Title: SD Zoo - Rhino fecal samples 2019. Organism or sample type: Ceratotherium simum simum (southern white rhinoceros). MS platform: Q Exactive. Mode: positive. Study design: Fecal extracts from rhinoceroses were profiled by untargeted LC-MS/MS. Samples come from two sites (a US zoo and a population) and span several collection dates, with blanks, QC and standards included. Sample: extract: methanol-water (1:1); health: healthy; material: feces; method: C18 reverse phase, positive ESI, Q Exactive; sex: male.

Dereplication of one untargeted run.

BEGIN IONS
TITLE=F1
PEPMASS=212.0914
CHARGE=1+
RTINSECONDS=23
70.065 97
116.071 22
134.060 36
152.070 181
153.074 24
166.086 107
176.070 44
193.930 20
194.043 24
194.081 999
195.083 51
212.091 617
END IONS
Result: Ion C10H14NO4+, likely [M+H]+ of C10H13NO4; structure open. (p = 0.87).
Ranked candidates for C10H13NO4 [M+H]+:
- 4-[2-formyl-5-(hydroxymethyl)pyrrol-1-yl]butanoic acid, O=Cc1ccc(CO)n1CCCC(=O)O 0.31
- none of these 0.69

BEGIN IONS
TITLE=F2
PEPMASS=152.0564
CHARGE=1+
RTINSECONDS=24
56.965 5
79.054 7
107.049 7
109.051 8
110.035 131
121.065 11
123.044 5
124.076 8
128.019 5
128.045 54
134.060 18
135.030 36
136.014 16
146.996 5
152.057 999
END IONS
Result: Ion formula C5H6N5O+; adduct and structure open. Likely class: Imidazopyrimidines. (p = 1.00)

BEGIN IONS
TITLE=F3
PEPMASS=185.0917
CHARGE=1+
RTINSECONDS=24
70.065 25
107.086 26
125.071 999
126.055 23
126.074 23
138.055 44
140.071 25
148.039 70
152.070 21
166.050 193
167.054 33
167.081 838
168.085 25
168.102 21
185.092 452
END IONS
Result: Ion C8H13N2O3+, likely [M+H]+ of C8H12N2O3; structure open. (p = 0.83)

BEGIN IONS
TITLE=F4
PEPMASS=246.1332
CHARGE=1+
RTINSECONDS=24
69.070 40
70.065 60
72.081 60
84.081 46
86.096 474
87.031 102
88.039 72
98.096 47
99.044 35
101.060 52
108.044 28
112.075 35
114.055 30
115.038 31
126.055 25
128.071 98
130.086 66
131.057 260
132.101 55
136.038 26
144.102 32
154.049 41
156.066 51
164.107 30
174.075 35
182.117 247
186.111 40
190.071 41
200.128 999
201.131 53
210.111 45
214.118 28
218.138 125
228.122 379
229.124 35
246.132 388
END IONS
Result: Ion formula C11H20NO5+; adduct and structure open. Likely class: Carboxylic acids and derivatives. (p = 1.00)

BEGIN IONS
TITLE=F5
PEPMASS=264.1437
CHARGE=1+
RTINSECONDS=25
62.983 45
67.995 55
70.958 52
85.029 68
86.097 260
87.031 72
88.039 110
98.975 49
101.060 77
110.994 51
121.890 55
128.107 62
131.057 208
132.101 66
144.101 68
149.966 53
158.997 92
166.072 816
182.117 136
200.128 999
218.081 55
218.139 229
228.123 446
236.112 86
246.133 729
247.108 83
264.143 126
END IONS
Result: Ion C11H22NO6+, likely [M+H]+ of C11H21NO6; structure open. Likely class: Carboxylic acids and derivatives. (p = 0.92).
Ranked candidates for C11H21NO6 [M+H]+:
- CC(C)CC(NCC(=O)C(O)C(O)CO)C(=O)O 0.19
- CC(C)CC(NCC1(O)OCC(O)C1O)C(=O)O (in silico) 0.06
- none of these 0.75

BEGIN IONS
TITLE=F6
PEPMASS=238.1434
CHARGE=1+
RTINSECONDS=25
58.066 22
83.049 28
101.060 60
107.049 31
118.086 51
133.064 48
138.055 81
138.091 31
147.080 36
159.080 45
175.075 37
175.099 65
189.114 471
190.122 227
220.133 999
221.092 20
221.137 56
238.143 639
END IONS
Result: Ion C13H20NO3+, likely [M+H]+ of C13H19NO3; structure open. (p = 0.96)

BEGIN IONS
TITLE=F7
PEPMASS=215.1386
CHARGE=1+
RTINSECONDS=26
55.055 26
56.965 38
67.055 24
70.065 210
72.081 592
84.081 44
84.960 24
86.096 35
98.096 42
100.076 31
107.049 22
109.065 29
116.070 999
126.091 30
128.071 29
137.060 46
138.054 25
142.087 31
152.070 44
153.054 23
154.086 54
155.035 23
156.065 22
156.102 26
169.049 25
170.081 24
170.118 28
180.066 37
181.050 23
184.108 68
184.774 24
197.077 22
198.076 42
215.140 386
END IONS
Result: C10H18N2O3, [M+H]+: Valylproline or an isomer (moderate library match). CC(C)C(N)C(=O)N1CCCC1C(=O)O. Compound class: Organic acids and derivatives > Carboxylic acids and derivatives.

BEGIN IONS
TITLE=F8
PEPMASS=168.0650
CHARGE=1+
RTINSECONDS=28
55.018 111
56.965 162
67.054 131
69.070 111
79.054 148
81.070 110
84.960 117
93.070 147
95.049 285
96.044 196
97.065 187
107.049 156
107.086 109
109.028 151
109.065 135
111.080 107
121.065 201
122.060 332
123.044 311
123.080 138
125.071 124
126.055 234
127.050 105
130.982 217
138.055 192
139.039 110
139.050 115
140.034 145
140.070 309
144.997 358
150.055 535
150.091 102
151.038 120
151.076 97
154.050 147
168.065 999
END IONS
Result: Ion formula C8H10NO3+; adduct and structure open. (p = 0.94)

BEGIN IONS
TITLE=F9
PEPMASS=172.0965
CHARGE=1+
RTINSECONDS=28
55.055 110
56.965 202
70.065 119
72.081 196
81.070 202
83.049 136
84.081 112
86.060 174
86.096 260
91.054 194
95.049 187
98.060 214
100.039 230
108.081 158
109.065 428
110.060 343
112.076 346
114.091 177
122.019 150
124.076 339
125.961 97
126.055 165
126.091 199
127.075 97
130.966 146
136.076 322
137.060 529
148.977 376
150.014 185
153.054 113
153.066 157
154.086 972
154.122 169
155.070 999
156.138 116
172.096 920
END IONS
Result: Ion formula C8H14NO3+; adduct and structure open. (p = 0.98)

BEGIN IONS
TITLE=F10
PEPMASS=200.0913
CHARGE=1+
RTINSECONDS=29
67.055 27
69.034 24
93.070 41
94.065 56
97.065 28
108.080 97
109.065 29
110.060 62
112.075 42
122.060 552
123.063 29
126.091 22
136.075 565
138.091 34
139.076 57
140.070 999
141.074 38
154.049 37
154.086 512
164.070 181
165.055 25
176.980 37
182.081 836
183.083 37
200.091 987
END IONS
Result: Ion formula C9H14NO4+; adduct and structure open. (p = 1.00)

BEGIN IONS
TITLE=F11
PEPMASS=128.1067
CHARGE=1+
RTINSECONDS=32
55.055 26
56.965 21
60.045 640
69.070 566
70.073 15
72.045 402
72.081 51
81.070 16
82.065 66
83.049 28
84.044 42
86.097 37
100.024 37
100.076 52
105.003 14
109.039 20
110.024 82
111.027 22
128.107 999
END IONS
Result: Ion formula C7H14NO+; adduct and structure open. (p = 1.00)

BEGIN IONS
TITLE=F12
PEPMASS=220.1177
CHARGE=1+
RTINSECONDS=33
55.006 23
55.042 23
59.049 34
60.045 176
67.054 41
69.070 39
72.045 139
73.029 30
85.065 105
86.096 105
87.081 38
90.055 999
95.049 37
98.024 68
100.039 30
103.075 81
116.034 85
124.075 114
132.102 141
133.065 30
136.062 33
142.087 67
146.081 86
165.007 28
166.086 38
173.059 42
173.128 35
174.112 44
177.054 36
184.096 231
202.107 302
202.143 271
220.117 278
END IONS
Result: Formula C9H17NO5, ion [M+H]+. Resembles pantothenic acid (CC(C)(CO)C(O)C(=O)NCCC(=O)O) but not peak for peak; possibly an isomer. Compound class: Organic oxygen compounds > Organooxygen compounds.

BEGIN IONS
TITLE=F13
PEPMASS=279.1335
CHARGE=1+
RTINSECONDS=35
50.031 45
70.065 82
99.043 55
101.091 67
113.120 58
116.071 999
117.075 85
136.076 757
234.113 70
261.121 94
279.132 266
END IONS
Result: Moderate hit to tyrosyl-proline, NC(Cc1ccc(O)cc1)C(=O)N1CCCC1C(=O)O; C14H18N2O4 as [M+H]+. The formula is firmer than the structure. Belongs to Organic acids and derivatives / Carboxylic acids and derivatives.

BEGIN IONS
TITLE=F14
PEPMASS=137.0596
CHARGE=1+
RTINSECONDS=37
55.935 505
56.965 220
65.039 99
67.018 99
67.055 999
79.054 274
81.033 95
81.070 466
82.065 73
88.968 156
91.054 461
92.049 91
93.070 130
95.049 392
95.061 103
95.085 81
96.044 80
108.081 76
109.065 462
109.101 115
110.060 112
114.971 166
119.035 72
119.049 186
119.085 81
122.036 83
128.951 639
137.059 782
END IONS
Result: Ion formula C8H9O2+; adduct and structure open. (p = 1.00).
Ranked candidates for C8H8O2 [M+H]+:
- 2,5-Dimethyl-1,4-benzoquinone, CC1=CC(=O)C(C)=CC1=O 0.07
- Phenylacetic acid, O=C(O)Cc1ccccc1 0.05
- none of these 0.88

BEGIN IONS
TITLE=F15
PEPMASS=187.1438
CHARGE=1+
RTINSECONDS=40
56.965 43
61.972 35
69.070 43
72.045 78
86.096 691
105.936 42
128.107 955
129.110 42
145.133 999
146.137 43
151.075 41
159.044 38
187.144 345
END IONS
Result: C9H18N2O2, seen as [M+H]+; assigned to N-(5-acetamidopentyl)acetamide, CC(=O)NCCCCCNC(C)=O. Likely class: Carboxylic acids and derivatives. (p = 0.99).
Ranked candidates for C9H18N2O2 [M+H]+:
- N-(5-acetamidopentyl)acetamide, CC(=O)NCCCCCNC(C)=O 0.99
- none of these 0.01

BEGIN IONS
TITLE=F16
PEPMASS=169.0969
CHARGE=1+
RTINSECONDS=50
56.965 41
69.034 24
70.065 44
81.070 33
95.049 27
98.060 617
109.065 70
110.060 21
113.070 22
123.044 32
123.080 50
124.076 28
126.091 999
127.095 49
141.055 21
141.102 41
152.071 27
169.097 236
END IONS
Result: Ion formula C8H13N2O2+; adduct and structure open. Likely class: Organonitrogen compounds. (p = 1.00)

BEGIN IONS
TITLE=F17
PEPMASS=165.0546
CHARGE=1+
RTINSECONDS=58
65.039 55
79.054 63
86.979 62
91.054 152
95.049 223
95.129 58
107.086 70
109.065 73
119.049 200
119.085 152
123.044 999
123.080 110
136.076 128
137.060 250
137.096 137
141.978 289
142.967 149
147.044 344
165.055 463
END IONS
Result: Ion formula C9H9O3+; adduct and structure open. (p = 1.00)

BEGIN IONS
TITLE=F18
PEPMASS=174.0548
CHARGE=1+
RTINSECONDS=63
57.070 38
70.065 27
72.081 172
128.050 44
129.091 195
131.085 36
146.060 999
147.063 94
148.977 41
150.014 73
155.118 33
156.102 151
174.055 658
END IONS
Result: Ion C10H8NO2+, likely [M+H]+ of C10H7NO2; structure open. (p = 0.95).
Ranked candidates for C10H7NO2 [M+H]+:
- 2-quinolinecarboxylic acid, O=C(O)c1ccc2ccccc2n1 0.23
- none of these 0.77
